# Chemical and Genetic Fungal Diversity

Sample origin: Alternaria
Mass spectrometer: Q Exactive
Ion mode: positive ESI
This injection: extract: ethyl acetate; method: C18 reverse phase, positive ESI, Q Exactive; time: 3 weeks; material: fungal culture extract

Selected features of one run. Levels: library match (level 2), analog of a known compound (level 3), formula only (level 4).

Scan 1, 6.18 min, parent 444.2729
95.0853=0.121(C7H11+) 97.0645=0.100(C6H9O+) 100.1118=0.087(C6H14N+) 107.0853=0.080(C8H11+) 109.1009=0.132(C8H13+) 111.0801=0.118(C7H11O+) 119.0852=0.082(C9H11+) 121.1008=0.084(C9H13+) 159.1164=0.073(C12H15+) 161.0956=0.073(C11H13O+) 170.1171=0.477(C9H16NO2+) 171.1169=0.069(C13H15+) 182.1172=0.073(C10H16NO2+) 196.0961=0.081(C10H14NO3+) 213.1632=0.409(C16H21+) 214.1067=1.000(C10H16NO4+) 215.1100=0.076 229.1581=0.104(C16H21O+) 231.1737=0.266(C16H23O+) 306.1688=0.177(C17H24NO4+) 380.2575=0.071(C25H34NO2+ (loss of CH2O2 + H2O)) 384.2522=0.068(C24H34NO3+ (loss of C2H4O2)) 398.2679=0.076(C25H36NO3+ (loss of CH2O2)) 408.2520=0.237(C26H34NO3+ (loss of 2 H2O)) 409.2719=0.275 426.2630=0.273(C26H36NO4+ (loss of H2O)) 427.2807=0.154 444.2746=0.156(C26H38NO5+ (precursor))
Annotation?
Ion formula C26H38NO5+; adduct and structure open.

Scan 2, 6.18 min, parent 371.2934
81.0697=0.414(C6H9+) 83.0489=0.152(C5H7O+) 93.0697=0.291(C7H9+) 95.0853=0.464(C7H11+) 101.0595=0.118(C5H9O2+) 105.0696=0.168(C8H9+) 107.0852=0.388(C8H11+) 109.1010=0.354(C8H13+) 119.0853=0.443(C9H11+) 121.1009=0.316(C9H13+) 123.1164=0.245(C9H15+) 129.0542=0.119 133.1009=0.230(C10H13+) 135.1165=0.271(C10H15+) 145.1007=0.210(C11H13+) 147.0649=0.141 147.1165=0.234(C11H15+) 149.0957=0.142(C10H13O+) 149.1321=0.240(C11H17+) 159.1164=0.230(C12H15+) 161.1320=0.226(C12H17+) 163.1476=0.130(C12H19+) 173.1320=0.214(C13H17+) 175.1476=0.130(C13H19+) 196.0963=0.248 255.2103=0.248(C19H27+) 353.2829=0.662(C25H37O+ (loss of H2O)) 371.2937=1.000(C25H39O2+ (precursor))
Best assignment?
Ion formula C25H39O2+; adduct and structure open.

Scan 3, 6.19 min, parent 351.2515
57.0337=0.064(C3H5O+) 67.0542=0.196(C5H7+) 69.0698=0.100(C5H9+) 71.0854=0.458(C5H11+) 79.0540=0.170(C6H7+) 81.0697=0.293(C6H9+) 83.0852=0.084(C6H11+) 91.0540=0.126(C7H7+) 93.0697=0.350(C7H9+) 95.0853=0.240(C7H11+) 97.0646=0.065(C6H9O+) 99.0802=0.369(C6H11O+) 105.0696=0.129(C8H9+) 107.0853=0.224(C8H11+) 109.1009=0.111(C8H13+) 119.0852=0.141(C9H11+) 121.1009=0.258(C9H13+) 133.1009=0.133(C10H13+) 135.1165=0.336(C10H15+) 147.1165=0.077(C11H15+) 149.1321=0.120(C11H17+) 151.1114=0.171(C10H15O+) 161.1320=0.164(C12H17+) 163.1111=0.062(C11H15O+) 179.1425=1.000(C12H19O+) 180.1461=0.064 277.2155=0.333(C18H29O2+ (loss of C3H6O2)) 351.2530=0.344(C21H35O4+ (precursor))
What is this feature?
Ion formula C21H35O4+; adduct and structure open.

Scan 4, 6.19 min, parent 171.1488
55.0544=0.057(C4H7+) 57.0701=0.038(C4H9+) 67.0541=0.035(C5H7+) 69.0697=0.036(C5H9+) 72.0443=0.412(C3H6NO+ (loss of C6H13N)) 72.0807=0.026 81.0695=0.040(C6H9+ (loss of C3H10N2O)) 83.0853=0.122(C6H11+ (loss of C3H8N2O)) 84.0442=0.065(C4H6NO+ (loss of C5H13N)) 85.0281=0.028 89.0707=0.687(C3H9N2O+ (loss of C6H10)) 100.1118=0.259(C6H14N+ (loss of C3H5NO)) 102.0185=0.030 107.0852=0.054(C8H11+ (loss of CH8N2O)) 109.1008=0.059(C8H13+ (loss of CH6N2O)) 111.0439=0.090 111.0802=0.039(C7H11O+ (loss of C2H8N2)) 125.0595=0.081 125.0957=0.036(C8H13O+ (loss of CH6N2)) 129.0698=0.033 130.0496=0.095 142.1462=0.086 143.0855=0.059 148.9765=0.061 153.0545=0.035 153.0906=0.051 156.0933=0.043 171.1487=1.000(C9H19N2O+ (precursor))
Which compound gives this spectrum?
C9H19N2O+; most likely C9H18N2O as [M+H]+. No structure assigned.
Ranked candidates for C9H18N2O [M+H]+: 0.20 3-Cyclohexyl-1,1-dimethylurea, CN(C)C(=O)NC1CCCCC1; 0.80 something else

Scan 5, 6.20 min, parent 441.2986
57.0700=0.112(C4H9+) 59.0493=1.000(C3H7O+) 69.0698=0.128(C5H9+) 81.0697=0.123(C6H9+) 93.0697=0.062(C7H9+) 95.0853=0.134(C7H11+) 99.0802=0.112(C6H11O+) 105.0696=0.071(C8H9+) 107.0853=0.127(C8H11+) 109.1009=0.199(C8H13+) 115.1115=0.176(C7H15O+) 117.0907=0.095(C6H13O2+) 119.0853=0.067(C9H11+) 121.1008=0.068(C9H13+) 135.1166=0.060(C10H15+) 145.1009=0.111(C11H13+) 155.1063=0.073(C9H15O2+) 159.1164=0.073(C12H15+) 173.0957=0.107(C12H13O+) 173.1532=0.213(C10H21O2+) 191.1062=0.062(C12H15O2+) 196.0964=0.180 201.1633=0.272(C15H21+) 214.1069=0.075 325.1765=0.246 400.2472=0.111 423.2883=0.081(C28H39O3+ (loss of H2O)) 441.3009=0.429(C28H41O4+ (precursor))
Which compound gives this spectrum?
Best ion formula, uncertain: C28H41O4+.

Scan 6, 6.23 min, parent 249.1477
81.0698=0.053(C6H9+) 83.0489=0.061(C5H7O+) 91.0540=0.050(C7H7+) 95.0854=0.061(C7H11+) 105.0696=0.105(C8H9+) 107.0853=0.053(C8H11+) 109.1009=0.092(C8H13+) 119.0853=0.108(C9H11+) 131.0852=0.069(C10H11+) 133.0648=0.054(C9H9O+) 133.1009=0.084(C10H13+) 139.0385=0.141(C7H7O3+) 143.0851=0.073(C11H11+) 145.1009=0.103(C11H13+) 147.0803=0.062(C10H11O+) 147.1165=0.096(C11H15+) 161.0957=0.076(C11H13O+ (loss of C4H8O2)) 161.1322=0.155(C12H17+ (loss of C3H4O3)) 171.1163=0.241(C13H15+ (loss of C2H6O3)) 175.0748=0.059(C11H11O2+ (loss of C4H10O)) 185.1319=0.082(C14H17+ (loss of CH2O2 + H2O)) 189.0918=0.052 189.1270=1.000(C13H17O+ (loss of C2H4O2)) 190.1309=0.061 203.1424=0.095(C14H19O+ (loss of CH2O2)) 217.1217=0.052(C14H17O2+ (loss of CH4O)) 231.1373=0.233(C15H19O2+ (loss of H2O)) 249.1472=0.902(C15H21O3+ (precursor))
Annotation?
C15H21O3+; most likely C15H20O3 as [M+H]+. No structure assigned.

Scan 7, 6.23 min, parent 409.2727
81.0697=0.027 93.0696=0.022 95.0852=0.042(C7H11+) 107.0852=0.035 109.1009=0.027 119.0851=0.022 121.1008=0.023 135.1164=0.047(C10H15+) 147.0800=0.031 157.1007=0.032 171.1163=0.035 185.1319=0.110(C14H17+) 211.1475=0.031 213.1268=0.136(C15H17O+) 213.1604=0.022 255.1735=0.043(C18H23O+) 307.2044=0.030 321.2564=0.284(C24H33+ (loss of C3H4O3)) 322.2599=0.044 349.2513=1.000(C25H33O+ (loss of C2H4O2)) 350.2545=0.165 367.2616=0.030 409.2714=0.144(C27H37O3+ (precursor))
Best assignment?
Ion formula C27H37O3+; adduct and structure open.

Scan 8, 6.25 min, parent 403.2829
69.0698=0.098(C5H9+) 81.0697=0.283(C6H9+) 93.0697=0.196(C7H9+) 95.0853=0.410(C7H11+) 105.0696=0.179(C8H9+) 107.0853=0.279(C8H11+) 109.1010=0.236(C8H13+) 119.0853=0.198(C9H11+) 121.1009=0.226(C9H13+) 123.0801=0.163(C8H11O+) 123.1164=0.118(C9H15+) 133.1009=0.221(C10H13+) 135.0802=0.102 135.1166=0.321(C10H15+) 145.1009=0.175(C11H13+) 147.1166=0.215(C11H15+) 149.1322=0.099(C11H17+) 151.1113=0.107(C10H15O+) 159.1164=0.177(C12H15+) 161.1323=0.210(C12H17+) 173.1321=0.126(C13H17+) 187.1477=0.122(C14H19+) 201.1632=0.178(C15H21+) 202.1668=0.151 339.2671=0.151(C24H35O+ (loss of CH2O2 + H2O)) 357.2778=0.141(C24H37O2+ (loss of CH2O2)) 385.2744=0.166 403.2842=1.000(C25H39O4+ (precursor))
Best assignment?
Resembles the [M+H-H2O]+ spectrum of Asiatic Acid (CC1CCC2(C(=O)O)CCC3(C)C(=CCC4C5(C)CC(O)C(O)C(C)(CO)C5CCC43C)C2C1C, m/z 471.3469); the precursor differs by -C5H8. Ion formula C25H39O4+. The scaffold is a hypothesis.

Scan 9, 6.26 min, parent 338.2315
67.0542=0.135(C5H7+) 81.0697=0.166(C6H9+) 95.0853=0.282(C7H11+) 105.0696=0.255(C8H9+) 107.0853=0.234(C8H11+) 109.1009=0.234(C8H13+) 119.0852=0.251(C9H11+) 121.1008=0.267(C9H13+) 145.1008=0.271(C11H13+) 147.1164=0.186(C11H15+) 159.1163=0.172(C12H15+) 161.1320=1.000(C12H17+) 163.1476=0.429(C12H19+) 171.1162=0.143(C13H15+) 173.1320=0.144(C13H17+) 187.1477=0.536(C14H19+) 189.1268=0.309(C13H17O+) 203.1428=0.151(C14H19O+) 215.1788=0.789(C16H23+) 217.1944=0.483(C16H25+) 241.1944=0.238(C18H25+ (loss of CH7NO4)) 243.1736=0.288(C17H23O+ (loss of C2H9NO3)) 257.1893=0.151(C18H25O+ (loss of CH7NO3)) 259.2050=0.231(C18H27O+ (loss of CH5NO3)) 261.1842=0.488(C17H25O2+ (loss of C2H7NO2)) 285.1841=0.143(C19H25O2+ (loss of 2 H2O + NH3)) 303.1945=0.391(C19H27O3+ (loss of H2O + NH3)) 321.2050=0.570(C19H29O4+ (loss of NH3))
Which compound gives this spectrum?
C19H32NO4+; most likely C19H28O4 as [M+NH4]+. No structure assigned.

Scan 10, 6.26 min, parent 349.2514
81.0697=0.033(C6H9+) 93.0696=0.024(C7H9+) 95.0853=0.058(C7H11+) 107.0852=0.036(C8H11+) 109.1009=0.035(C8H13+) 119.0852=0.027(C9H11+) 121.1008=0.021(C9H13+) 133.1008=0.020(C10H13+) 135.1165=0.037(C10H15+) 149.1320=0.022(C11H17+) 157.1007=0.034(C12H13+) 159.1163=0.020(C12H15+) 161.1319=0.021(C12H17+) 163.1476=0.028(C12H19+) 171.1162=0.025(C13H15+) 173.1320=0.020(C13H17+) 185.1320=0.095(C14H17+) 189.1632=0.031(C14H21+) 199.1111=0.022(C14H15O+) 199.1477=0.022(C15H19+) 211.1475=0.021(C16H19+) 213.1267=0.162(C15H17O+) 239.1423=0.021(C17H19O+) 253.1578=0.027(C18H21O+ (loss of C7H12)) 255.1736=0.030(C18H23O+ (loss of C7H10)) 307.2047=0.026(C22H27O+ (loss of C3H6)) 321.2563=0.154(C24H33+ (loss of CO)) 349.2513=1.000(C25H33O+ (precursor))
What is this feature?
Ion formula C25H33O+; adduct and structure open.

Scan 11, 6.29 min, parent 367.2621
81.0697=0.060(C6H9+) 93.0696=0.043(C7H9+) 95.0853=0.107(C7H11+) 107.0852=0.078(C8H11+) 109.1009=0.063(C8H13+) 119.0852=0.060(C9H11+) 121.1009=0.046(C9H13+) 133.1008=0.041(C10H13+) 135.1165=0.078(C10H15+) 147.1163=0.043(C11H15+) 149.1321=0.053(C11H17+) 157.1007=0.037(C12H13+) 159.1164=0.040(C12H15+) 161.1320=0.041(C12H17+) 163.1476=0.053(C12H19+) 171.1163=0.031(C13H15+) 173.1320=0.031(C13H17+) 175.1477=0.032(C13H19+) 185.1320=0.063(C14H17+) 201.1633=0.044(C15H21+) 213.1268=0.189(C15H17O+) 215.1786=0.038(C16H23+) 231.1374=0.062(C15H19O2+) 321.2558=0.047(C24H33+ (loss of CH2O2)) 339.2671=0.051(C24H35O+ (loss of CO)) 349.2515=0.354(C25H33O+ (loss of H2O)) 350.2548=0.061 367.2618=1.000(C25H35O2+ (precursor))
Which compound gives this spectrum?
Ion formula C25H35O2+; adduct and structure open. Likely class: Prenol lipids.

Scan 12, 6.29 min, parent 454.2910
57.0336=0.043(C3H5O+) 57.0700=0.146(C4H9+) 67.0542=0.052(C5H7+) 69.0698=0.034 71.0854=0.114(C5H11+) 81.0697=0.097(C6H9+) 83.0852=0.054(C6H11+) 85.1009=0.082(C6H13+) 95.0853=0.123(C7H11+) 97.1010=0.033 109.1009=0.060(C8H13+) 117.0543=0.026 123.1164=0.038 137.1321=0.021 161.1319=0.027 175.1225=0.220 176.1259=0.033 177.0879=0.027 239.2362=0.022 257.2468=0.032 266.1103=0.045 279.2313=0.023 282.2783=0.042(C18H36NO+) 313.2727=1.000(C19H37O3+) 314.2759=0.111 436.2432=0.029
What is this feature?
LPE 16:0, C21H44NO7P, [M+H]+; lysophosphatidylethanolamine by its class-specific fragments. The spectrum gives chain length, not branching or attachment site.

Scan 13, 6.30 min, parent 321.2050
95.0853=0.203(C7H11+) 105.0696=0.282(C8H9+) 107.0852=0.184(C8H11+) 109.1009=0.180(C8H13+) 119.0852=0.279(C9H11+) 121.1009=0.182(C9H13+) 145.1008=0.220(C11H13+) 159.1164=0.137(C12H15+) 161.1320=1.000(C12H17+) 163.1476=0.298(C12H19+) 169.1005=0.141(C13H13+) 171.1163=0.153(C13H15+) 173.1320=0.140(C13H17+) 185.1320=0.462(C14H17+) 187.1113=0.140(C13H15O+) 187.1478=0.155(C14H19+) 189.1268=0.317(C13H17O+) 215.1788=0.253(C16H23+) 217.1944=0.131(C16H25+) 225.1631=0.146(C17H21+ (loss of C2H8O4)) 231.1375=0.134(C15H19O2+ (loss of C4H10O2)) 239.1789=0.138(C18H23+ (loss of CH6O4)) 243.1737=0.349(C17H23O+ (loss of C2H6O3)) 257.1891=0.206(C18H25O+ (loss of CH2O2 + H2O)) 261.1842=0.486(C17H25O2+ (loss of C2H4O2)) 285.1837=0.239(C19H25O2+ (loss of 2 H2O)) 303.1939=0.619(C19H27O3+ (loss of H2O)) 321.2088=0.168(C19H29O4+ (precursor))
Identity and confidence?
Ion formula C19H29O4+; adduct and structure open.

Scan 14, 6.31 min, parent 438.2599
69.0699=0.008(C5H9+) 81.0698=0.007(C6H9+) 86.0961=0.019(C5H12N+) 95.0854=0.009(C7H11+) 107.0852=0.006(C8H11+) 109.1008=0.005(C8H13+) 163.0231=0.005 222.0731=0.125(C9H13NNaO4+) 223.0762=0.007 223.1439=0.008 236.0891=0.007(C10H15NNaO4+) 257.1869=0.041(C16H26NaO+) 269.1873=0.005(C17H26NaO+) 303.1191=0.009 366.2020=0.012(C21H29NNaO3+ (loss of C4H8O)) 394.1923=0.007 396.2159=0.011 420.2501=0.075(C25H35NNaO3+ (loss of H2O)) 421.2542=0.013 438.2606=1.000(C25H37NNaO4+ (precursor))
What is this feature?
C25H37NNaO4+; most likely C25H37NO4 as [M+Na]+. No structure assigned.
Ranked candidates for C25H37NO4 [M+Na]+: 0.34 CC=C(C)C1C=CC2CC(C)CC(C)C2C1C(O)=C1C(=O)NC(CC(C)(C)O)C1=O; 0.12 CC1CC(C)C2C(C=CC(C3(C)OC3C)C2C(=O)C2=C(O)C(C(C)C)N(C)C2=O)C1; 0.54 something else

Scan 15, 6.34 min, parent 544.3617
69.0698=0.128(C5H9+) 74.0235=0.153(C2H4NO2+) 81.0697=0.023 83.0852=0.046(C6H11+) 88.0391=0.335(C3H6NO2+) 91.0540=0.021 95.0853=0.021 104.1065=0.034 116.0339=0.186(C4H6NO3+) 119.0852=0.038 125.1320=0.022 134.0445=1.000(C4H8NO4+) 135.0475=0.022 157.1007=0.021 223.1472=0.024 269.1891=0.028 393.3145=0.022 484.2475=0.028
What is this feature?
Best ion formula, uncertain: C32H50NO6+. Another ion of the same compound would help confirm this.

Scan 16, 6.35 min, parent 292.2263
93.0697=0.059(C7H9+) 146.0959=0.039 154.1586=0.098(C10H20N+) 174.1272=0.022 175.1348=0.021 176.1428=0.034 204.1741=0.025 229.0853=0.030 244.2054=0.060(C17H26N+ (loss of CH4O2)) 246.2209=1.000(C17H28N+ (loss of CH2O2)) 247.2242=0.103 257.0800=0.129 274.2158=0.071(C18H28NO+ (loss of H2O)) 275.0908=0.027 292.2261=0.086(C18H30NO2+ (precursor))
What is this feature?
Ion formula C18H30NO2+; adduct and structure open.

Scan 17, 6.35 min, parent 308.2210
67.0542=0.097(C5H7+) 69.0698=0.064(C5H9+) 79.0540=0.056(C6H7+) 81.0697=0.166(C6H9+) 83.0852=0.039 86.0598=0.846(C4H8NO+) 93.0696=0.121(C7H9+) 95.0853=0.169(C7H11+) 98.0597=0.091(C5H8NO+) 107.0852=0.130(C8H11+) 109.1009=0.069(C8H13+) 112.0754=0.163(C6H10NO+) 121.1008=0.203(C9H13+) 126.0911=0.072(C7H12NO+) 135.1165=0.059(C10H15+) 138.0547=0.038 138.0910=0.083(C8H12NO+) 156.0650=0.049(C7H10NO3+) 163.1476=0.371(C12H19+) 177.1633=0.145(C13H21+) 187.1475=0.056(C14H19+) 205.1582=0.390(C14H21O+) 223.1687=0.040 248.2004=0.092(C16H26NO+ (loss of C2H4O2)) 262.2156=0.056(C17H28NO+ (loss of CH2O2)) 290.2106=1.000(C18H28NO2+ (loss of H2O)) 291.2144=0.103 308.2210=0.878(C18H30NO3+ (precursor))
Annotation?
Ion formula C18H30NO3+; adduct and structure open.

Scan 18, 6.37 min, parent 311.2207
55.0180=0.288(C3H3O+) 55.0544=0.189(C4H7+) 67.0542=0.172(C5H7+) 69.0698=0.124(C5H9+) 71.0854=0.118(C5H11+) 79.0540=0.093(C6H7+) 81.0697=0.226(C6H9+) 83.0853=0.105(C6H11+) 93.0697=0.138(C7H9+) 95.0853=0.214(C7H11+) 97.1009=0.156(C7H13+) 99.0802=0.092(C6H11O+) 107.0853=0.134(C8H11+) 109.1009=0.167(C8H13+) 119.0853=0.111(C9H11+) 121.1009=0.093(C9H13+) 125.0958=0.588(C8H13O+) 133.1008=0.118(C10H13+) 135.0802=0.075(C9H11O+) 137.0956=0.093(C9H13O+) 145.1007=0.075(C11H13+) 151.1113=0.154(C10H15O+) 177.1269=0.118(C12H17O+) 247.2051=0.087(C17H27O+ (loss of CH2O2 + H2O)) 257.1896=0.087(C18H25O+ (loss of 3 H2O)) 275.1999=0.292(C18H27O2+ (loss of 2 H2O)) 293.2104=1.000(C18H29O3+ (loss of H2O)) 294.2136=0.125
Annotation?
Ion formula C18H31O4+; adduct and structure open.

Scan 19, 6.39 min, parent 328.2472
55.0180=0.303(C3H3O+) 55.0544=0.153(C4H7+) 67.0542=0.111(C5H7+) 69.0697=0.088(C5H9+) 79.0540=0.062(C6H7+) 81.0697=0.135(C6H9+) 83.0853=0.052(C6H11+) 93.0697=0.073(C7H9+) 95.0489=0.074(C6H7O+) 95.0853=0.126(C7H11+) 97.1009=0.110(C7H13+) 107.0853=0.068(C8H11+) 109.1010=0.138(C8H13+) 119.0853=0.078(C9H11+) 121.1010=0.073(C9H13+) 125.0958=1.000(C8H13O+) 133.1008=0.066(C10H13+) 135.0801=0.073(C9H11O+) 137.0958=0.065(C9H13O+) 145.1011=0.046(C11H13+) 149.0958=0.046(C10H13O+) 151.1113=0.131(C10H15O+) 159.1169=0.043(C12H15+) 177.1270=0.106(C12H17O+) 191.1422=0.049 257.1893=0.061(C18H25O+ (loss of H9NO3)) 275.1998=0.182(C18H27O2+ (loss of 2 H2O + NH3)) 293.2106=0.230(C18H29O3+ (loss of H2O + NH3))
Identity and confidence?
Ion formula C18H34NO4+; adduct and structure open.

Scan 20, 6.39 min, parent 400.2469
79.0541=0.099(C6H7+) 81.0697=0.136(C6H9+) 84.0442=0.163(C4H6NO+) 93.0696=0.098(C7H9+) 95.0853=0.106(C7H11+) 105.0696=0.251(C8H9+) 107.0852=0.216(C8H11+) 109.1010=0.087(C8H13+) 119.0853=0.092(C9H11+) 121.1009=0.085(C9H13+) 131.0853=0.080(C10H11+) 133.1008=0.073(C10H13+) 145.1008=0.320(C11H13+) 152.0339=0.101(C7H6NO3+) 152.0701=0.079(C8H10NO2+) 159.1164=0.163(C12H15+) 163.1476=0.077(C12H19+) 173.1319=0.082(C13H17+) 178.0858=0.186(C10H12NO2+) 182.0807=0.074(C9H12NO3+) 188.0549=0.128 196.0964=0.403(C10H14NO3+) 201.1632=1.000(C15H21+) 202.1668=0.082 229.1946=0.094 296.2938=0.162 382.2362=0.201(C24H32NO3+ (loss of H2O)) 400.2467=0.354(C24H34NO4+ (precursor))
What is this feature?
Tentative: Altersetin (C24H33NO4, [M+H]+), CC1CCC2C(C=CC(C=CC=CC)C2(C)C(O)=C2C(=O)C(C(C)O)N=C2O)C1, or a close isomer. Could also be CC=CC=CC1C=CC2CC(C)CCC2C1(C)C(=O)c1c(O)[nH]c(C(C)O)c1O. Class: Organoheterocyclic compounds / Pyrrolines.

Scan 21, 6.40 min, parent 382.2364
81.0697=0.118(C6H9+) 95.0853=0.056(C7H11+) 98.0234=0.079(C4H4NO2+) 119.0853=0.042(C9H11+) 145.1008=0.042(C11H13+) 159.1165=0.045(C12H15+) 178.0858=0.079(C10H12NO2+) 197.1320=0.050(C15H17+) 199.1478=0.075(C15H19+) 213.1635=0.041(C16H21+) 227.1427=0.046(C16H19O+) 239.1788=0.133(C18H23+) 258.1484=0.050(C16H20NO2+) 270.1481=0.087(C17H20NO2+) 279.1744=0.045(C20H23O+) 281.1893=0.058(C20H25O+) 282.1473=0.042(C18H20NO2+) 288.1586=0.050(C17H22NO3+ (loss of C7H10)) 296.1636=0.078(C19H22NO2+ (loss of C5H10O)) 302.1741=0.114(C18H24NO3+ (loss of C6H8)) 307.1690=0.040(C21H23O2+ (loss of C3H9NO)) 314.1741=0.188(C19H24NO3+ (loss of C5H8)) 338.2104=0.133(C22H28NO2+ (loss of C2H4O)) 340.1888=0.079(C21H26NO3+ (loss of C3H6)) 340.2261=0.225(C22H30NO2+ (loss of C2H2O)) 360.6802=0.073 364.2274=0.040(C24H30NO2+ (loss of H2O)) 382.2365=1.000(C24H32NO3+ (precursor))
What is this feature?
Ion formula C24H32NO3+; adduct and structure open.

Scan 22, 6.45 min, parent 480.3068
55.0544=0.033 57.0337=0.043(C3H5O+) 57.0700=0.050(C4H9+) 67.0542=0.051(C5H7+) 69.0698=0.109(C5H9+) 71.0854=0.033 81.0697=0.085(C6H9+) 83.0853=0.110(C6H11+) 85.1010=0.021 93.0696=0.035 95.0853=0.099(C7H11+) 97.1009=0.072(C7H13+) 107.0853=0.032 109.1009=0.053(C8H13+) 111.1165=0.027 114.0911=0.032 121.1009=0.065(C9H13+) 132.1016=0.061(C6H14NO2+) 135.1165=0.055(C10H15+) 149.1322=0.031 265.2515=0.022 308.2939=0.139(C20H38NO+) 339.2882=1.000(C21H39O3+) 340.2915=0.129
Identity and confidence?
LPE 18:1, C23H46NO7P, [M+H]+; lysophosphatidylethanolamine by its class-specific fragments.
